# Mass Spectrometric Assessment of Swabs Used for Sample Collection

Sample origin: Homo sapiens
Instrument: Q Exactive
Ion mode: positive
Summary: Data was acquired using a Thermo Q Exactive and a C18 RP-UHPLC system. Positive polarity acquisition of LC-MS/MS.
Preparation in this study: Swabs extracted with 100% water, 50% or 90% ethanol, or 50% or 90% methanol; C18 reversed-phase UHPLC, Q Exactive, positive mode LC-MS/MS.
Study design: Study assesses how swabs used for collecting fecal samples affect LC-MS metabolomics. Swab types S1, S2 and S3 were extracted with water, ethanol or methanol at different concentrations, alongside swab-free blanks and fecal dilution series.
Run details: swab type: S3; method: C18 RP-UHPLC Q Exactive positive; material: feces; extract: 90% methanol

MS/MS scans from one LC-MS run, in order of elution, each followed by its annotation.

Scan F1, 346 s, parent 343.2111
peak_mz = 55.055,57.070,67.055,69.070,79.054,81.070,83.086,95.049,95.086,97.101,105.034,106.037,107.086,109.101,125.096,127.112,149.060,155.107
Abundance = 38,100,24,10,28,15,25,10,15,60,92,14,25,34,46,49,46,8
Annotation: Level 4: C18H31O6+.
Assigned peaks: 155.107: C9H15O2+ (C9H16O4 lost); 149.060: C9H9O2+ (C9H22O4 lost); 127.112: C8H15O+; 109.101: C8H13+; 107.086: C8H11+; 105.034: C7H5O+; 97.101: C7H13+; 95.086: C7H11+; 95.049: C6H7O+; 83.086: C6H11+; 81.070: C6H9+; 79.054: C6H7+; 69.070: C5H9+; 67.055: C5H7+; 57.070: C4H9+; 55.055: C4H7+

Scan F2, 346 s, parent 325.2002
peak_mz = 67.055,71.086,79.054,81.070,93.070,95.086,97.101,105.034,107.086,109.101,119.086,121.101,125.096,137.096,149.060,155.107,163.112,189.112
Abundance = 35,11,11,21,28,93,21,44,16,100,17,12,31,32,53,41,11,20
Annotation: Best ion formula, uncertain: C18H29O5+.
Assigned peaks: 189.112: C9H17O4+ (C9H12O lost); 163.112: C11H15O+ (C7H14O4 lost); 155.107: C9H15O2+ (C9H14O3 lost); 149.060: C9H9O2+ (C9H20O3 lost); 137.096: C9H13O+ (C9H16O4 lost); 119.086: C9H11+; 109.101: C8H13+; 107.086: C8H11+; 105.034: C7H5O+; 97.101: C7H13+; 95.086: C7H11+; 93.070: C7H9+; 81.070: C6H9+; 79.054: C6H7+; 71.086: C5H11+; 67.055: C5H7+

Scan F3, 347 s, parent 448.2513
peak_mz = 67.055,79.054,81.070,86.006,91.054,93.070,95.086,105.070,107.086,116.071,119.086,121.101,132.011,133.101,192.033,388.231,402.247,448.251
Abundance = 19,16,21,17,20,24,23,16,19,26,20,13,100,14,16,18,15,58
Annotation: Formula only (level 4): C25H37NO4S, [M+H]+.
Assigned peaks: 448.251: precursor; 402.247: C24H36NO2S+ (CH2O2 lost); 388.231: C23H34NO2S+ (C2H4O2 lost); 192.033: C6H10NO4S+; 132.011: C4H6NO2S+; 119.086: C9H11+; 116.071: C5H10NO2+; 107.086: C8H11+; 105.070: C8H9+; 95.086: C7H11+; 93.070: C7H9+; 91.054: C7H7+; 86.006: C3H4NS+; 81.070: C6H9+; 79.054: C6H7+; 67.055: C5H7+

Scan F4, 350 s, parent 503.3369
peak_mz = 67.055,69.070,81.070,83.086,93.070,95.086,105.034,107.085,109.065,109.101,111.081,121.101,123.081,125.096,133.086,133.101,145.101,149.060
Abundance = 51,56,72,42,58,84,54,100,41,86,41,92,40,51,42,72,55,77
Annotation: The ion is C30H47O6+.
Assigned peaks: 149.060: C9H9O2+; 145.101: C11H13+; 123.081: C8H11O+; 111.081: C7H11O+; 109.101: C8H13+; 109.065: C7H9O+; 107.085: C8H11+; 105.034: C7H5O+; 95.086: C7H11+; 93.070: C7H9+; 83.086: C6H11+; 81.070: C6H9+; 69.070: C5H9+; 67.055: C5H7+

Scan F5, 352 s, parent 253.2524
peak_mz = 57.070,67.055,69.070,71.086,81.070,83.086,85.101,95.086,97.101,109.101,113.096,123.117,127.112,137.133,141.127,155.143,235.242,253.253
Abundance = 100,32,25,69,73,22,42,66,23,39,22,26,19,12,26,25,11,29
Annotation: The ion is C17H33O+. Likely class: Fatty Acyls.
Assigned peaks: 253.253: precursor; 235.242: C17H31+ (H2O lost); 155.143: C10H19O+ (C7H14 lost); 141.127: C9H17O+ (C8H16 lost); 137.133: C10H17+ (C7H16O lost); 127.112: C8H15O+ (C9H18 lost); 123.117: C9H15+ (C8H18O lost); 113.096: C7H13O+ (C10H20 lost); 109.101: C8H13+ (C9H20O lost); 97.101: C7H13+ (C10H20O lost); 95.086: C7H11+ (C10H22O lost); 85.101: C6H13+ (C11H20O lost); 83.086: C6H11+ (C11H22O lost); 81.070: C6H9+ (C11H24O lost); 71.086: C5H11+ (C12H22O lost); 69.070: C5H9+ (C12H24O lost); 67.055: C5H7+ (C12H26O lost); 57.070: C4H9+ (C13H24O lost)

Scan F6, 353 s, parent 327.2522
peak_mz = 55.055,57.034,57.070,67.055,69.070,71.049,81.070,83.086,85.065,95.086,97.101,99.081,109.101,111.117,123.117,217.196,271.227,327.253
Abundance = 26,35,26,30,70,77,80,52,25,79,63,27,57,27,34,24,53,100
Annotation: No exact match. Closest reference: MG 16:1 ([M+H-H2O]+ 311.2581), shifted by +15.9949 (+O). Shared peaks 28, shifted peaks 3. Ion formula C19H35O4+. Most simply an extra oxygen (hydroxylated or oxidized form), position undetermined. The formula is firmer than the structure.
Assigned peaks: 327.253: precursor; 123.117: C9H15+; 111.117: C8H15+; 109.101: C8H13+; 99.081: C6H11O+; 97.101: C7H13+; 95.086: C7H11+; 85.065: C5H9O+; 83.086: C6H11+; 81.070: C6H9+; 71.049: C4H7O+; 69.070: C5H9+; 67.055: C5H7+; 57.070: C4H9+; 57.034: C3H5O+; 55.055: C4H7+

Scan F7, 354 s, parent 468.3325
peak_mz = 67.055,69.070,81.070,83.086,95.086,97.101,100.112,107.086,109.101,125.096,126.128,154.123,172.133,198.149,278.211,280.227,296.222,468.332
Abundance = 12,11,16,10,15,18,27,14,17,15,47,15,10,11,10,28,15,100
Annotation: Best ion formula, uncertain: C26H46NO6+.
Assigned peaks: 468.332: precursor; 296.222: C17H30NO3+ (C9H16O3 lost); 280.227: C17H30NO2+ (C9H16O4 lost); 278.211: C17H28NO2+ (C9H18O4 lost); 198.149: C11H20NO2+; 172.133: C9H18NO2+; 154.123: C9H16NO+; 126.128: C8H16N+; 109.101: C8H13+; 107.086: C8H11+; 100.112: C6H14N+; 97.101: C7H13+; 95.086: C7H11+; 83.086: C6H11+; 81.070: C6H9+; 69.070: C5H9+; 67.055: C5H7+

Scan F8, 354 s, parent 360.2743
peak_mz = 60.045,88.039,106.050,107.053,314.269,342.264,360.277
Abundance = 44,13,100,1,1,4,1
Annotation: Ion C19H38NO5+, likely [M+H]+ of C19H37NO5; structure open. Likely class: Carboxylic acids and derivatives.
Structure candidates for C19H37NO5 [M+H]+, most likely first: O=C(CCCCCCCCCCCCCCCO)NC(CO)C(=O)O (in silico), p=10%; 3-hydroxyhexadecanoyl serine, CCCCCCCCCCCCCC(O)CC(=O)NC(CO)C(=O)O (in silico), p=4%; not listed, p=86%
Assigned peaks: 360.277: precursor; 106.050: C3H8NO3+; 88.039: C3H6NO2+; 60.045: C2H6NO+
